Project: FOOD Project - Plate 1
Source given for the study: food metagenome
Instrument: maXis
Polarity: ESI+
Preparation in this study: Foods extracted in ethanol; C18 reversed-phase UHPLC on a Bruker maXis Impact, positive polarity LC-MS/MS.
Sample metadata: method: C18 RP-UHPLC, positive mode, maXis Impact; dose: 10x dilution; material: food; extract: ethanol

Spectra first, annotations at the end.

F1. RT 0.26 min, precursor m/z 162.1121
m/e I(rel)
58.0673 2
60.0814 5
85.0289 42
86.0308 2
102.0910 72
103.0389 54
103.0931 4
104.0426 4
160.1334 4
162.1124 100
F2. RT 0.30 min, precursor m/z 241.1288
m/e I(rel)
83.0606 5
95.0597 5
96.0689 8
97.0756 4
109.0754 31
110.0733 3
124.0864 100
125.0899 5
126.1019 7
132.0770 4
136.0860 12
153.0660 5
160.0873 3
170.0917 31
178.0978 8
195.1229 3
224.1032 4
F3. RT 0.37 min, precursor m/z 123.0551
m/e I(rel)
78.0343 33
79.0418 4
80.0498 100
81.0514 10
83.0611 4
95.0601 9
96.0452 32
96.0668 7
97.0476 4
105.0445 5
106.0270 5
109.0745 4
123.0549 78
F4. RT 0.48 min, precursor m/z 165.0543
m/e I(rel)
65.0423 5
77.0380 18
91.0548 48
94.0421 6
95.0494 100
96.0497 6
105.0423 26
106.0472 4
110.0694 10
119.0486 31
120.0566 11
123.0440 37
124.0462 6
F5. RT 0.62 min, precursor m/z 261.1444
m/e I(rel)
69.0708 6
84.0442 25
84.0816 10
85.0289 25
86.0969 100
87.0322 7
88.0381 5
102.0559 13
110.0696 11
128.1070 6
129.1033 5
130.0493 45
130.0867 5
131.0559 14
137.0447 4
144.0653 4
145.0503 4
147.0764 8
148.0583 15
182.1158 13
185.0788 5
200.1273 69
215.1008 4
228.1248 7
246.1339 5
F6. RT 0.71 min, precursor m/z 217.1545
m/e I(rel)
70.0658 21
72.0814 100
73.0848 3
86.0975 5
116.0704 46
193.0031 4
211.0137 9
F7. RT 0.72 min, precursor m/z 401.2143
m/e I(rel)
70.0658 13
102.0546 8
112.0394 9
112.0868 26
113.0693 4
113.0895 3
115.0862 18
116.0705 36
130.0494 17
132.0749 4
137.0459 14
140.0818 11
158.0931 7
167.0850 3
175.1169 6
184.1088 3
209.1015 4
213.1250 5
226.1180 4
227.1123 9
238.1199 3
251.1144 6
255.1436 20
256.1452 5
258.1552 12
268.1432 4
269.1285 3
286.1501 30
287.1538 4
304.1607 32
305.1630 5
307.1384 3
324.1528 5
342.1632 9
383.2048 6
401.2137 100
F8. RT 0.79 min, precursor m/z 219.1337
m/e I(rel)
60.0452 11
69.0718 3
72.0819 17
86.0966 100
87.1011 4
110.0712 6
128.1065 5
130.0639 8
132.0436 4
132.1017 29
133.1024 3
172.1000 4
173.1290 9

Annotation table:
F1 (162.1121): The ion is C7H16NO3+. Estimated probability 0.92.
Peak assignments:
m/z 60.0814 C3H10N+
m/z 85.0289 C4H5O2+ (loss of C3H11NO)
m/z 102.0910 C5H12NO+ (loss of C2H4O2)
m/z 103.0389 C4H7O3+ (loss of C3H9N)
m/z 162.1124 C7H16NO3+ (precursor)
F2 (241.1288): C10H17N4O3+; most likely C10H16N4O3 as [M+H]+. No structure assigned. Likely class: Peptidomimetics. Estimated probability 1.00.
Peak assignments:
m/z 83.0606 C4H7N2+
m/z 95.0597 C5H7N2+
m/z 109.0754 C6H9N2+
m/z 124.0864 C6H10N3+
m/z 153.0660 C7H9N2O2+ (loss of C3H8N2O)
m/z 178.0978 C9H12N3O+ (loss of CH5NO2)
m/z 224.1032 C10H14N3O3+ (loss of NH3)
Possible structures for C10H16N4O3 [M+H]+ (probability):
Balenine, Cn1cnc(CC(NC(=O)CCN)C(=O)O)c1, p=0.11
Anserine, Cn1cncc1CC(NC(=O)CCN)C(=O)O, p=0.10
2-(3-aminopropanoylamino)-3-(4H-imidazol-4-yl)butanoic acid, CC(C1C=NC=N1)C(NC(=O)CCN)C(=O)O, p=0.05
something else, p=0.74
F3 (123.0551): Nicotinamide, NC(=O)c1cccnc1; C6H6N2O, [M+H]+. No standard was run. Likely class: Pyridines and derivatives. Estimated probability 0.94.
Peak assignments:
m/z 78.0343 C5H4N+ (loss of CH3NO)
m/z 80.0498 C5H6N+ (loss of HNCO)
m/z 95.0601 C5H7N2+ (loss of CO)
m/z 96.0452 C5H6NO+ (loss of HCN)
m/z 105.0445 C6H5N2+ (loss of H2O)
m/z 123.0549 C6H7N2O+ (precursor)
Possible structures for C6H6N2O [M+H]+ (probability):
Nicotinamide, NC(=O)c1cccnc1, p=0.94
something else, p=0.06
F4 (165.0543): The ion is C9H9O3+.
Peak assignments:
m/z 77.0380 C6H5+ (loss of C3H4O3)
m/z 91.0548 C7H7+ (loss of C2H2O3)
m/z 95.0494 C6H7O+ (loss of C3H2O2)
m/z 119.0486 C8H7O+ (loss of CH2O2)
m/z 123.0440 C7H7O2+ (loss of C2H2O)
F5 (261.1444): C11H21N2O5+; most likely C11H20N2O5 as [M+H]+. No structure assigned. Likely class: Carboxylic acids and derivatives. Estimated probability 0.91.
Peak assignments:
m/z 69.0708 C5H9+
m/z 84.0442 C4H6NO+
m/z 84.0816 C5H10N+
m/z 85.0289 C4H5O2+
m/z 86.0969 C5H12N+
m/z 102.0559 C4H8NO2+
m/z 128.1070 C7H14NO+
m/z 129.1033 C6H13N2O+
m/z 130.0493 C5H8NO3+
m/z 130.0867 C6H12NO2+
m/z 147.0764 C5H11N2O3+
F6 (217.1545): C10H21N2O3+; most likely C10H20N2O3 as [M+H]+. No structure assigned. Estimated probability 0.97.
Peak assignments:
m/z 70.0658 C4H8N+
m/z 72.0814 C4H10N+
m/z 86.0975 C5H12N+
m/z 116.0704 C5H10NO2+
Possible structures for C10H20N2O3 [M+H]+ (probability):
Valylvaline, CC(C)C(N)C(=O)NC(C(=O)O)C(C)C, p=0.16
something else, p=0.84
F7 (401.2143): C16H29N6O6+; most likely C16H28N6O6 as [M+H]+. No structure assigned.
Peak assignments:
m/z 70.0658 C4H8N+
m/z 102.0546 C4H8NO2+
m/z 112.0394 C5H6NO2+
m/z 112.0868 C5H10N3+
m/z 116.0705 C5H10NO2+
m/z 140.0818 C6H10N3O+
m/z 158.0931 C6H12N3O2+
m/z 184.1088 C8H14N3O2+
m/z 213.1250 C10H17N2O3+
m/z 238.1199 C11H16N3O3+
m/z 251.1144 C11H15N4O3+
m/z 255.1436 C6H19N6O5+
m/z 286.1501 C11H20N5O4+
m/z 304.1607 C11H22N5O5+ (loss of C5H7NO)
m/z 307.1384 C9H19N6O6+ (loss of C7H10)
m/z 383.2048 C16H27N6O5+ (loss of H2O)
m/z 401.2137 C16H29N6O6+ (precursor)
F8 (219.1337): C9H19N2O4+; most likely C9H18N2O4 as [M+H]+. No structure assigned. Likely class: Carboxylic acids and derivatives.
Peak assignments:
m/z 60.0452 C2H6NO+
m/z 72.0819 C4H10N+
m/z 86.0966 C5H12N+
m/z 128.1065 C7H14NO+ (loss of C2H5NO3)
m/z 132.1017 C6H14NO2+ (loss of C3H5NO2)
m/z 173.1290 C8H17N2O2+ (loss of CH2O2)
Possible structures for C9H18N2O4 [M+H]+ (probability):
Serylleucine, CC(C)CC(NC(=O)C(N)CO)C(=O)O, p=0.30
Ser-Ile, CCC(C)C(NC(=O)C(N)CO)C(=O)O, p=0.06
something else, p=0.64
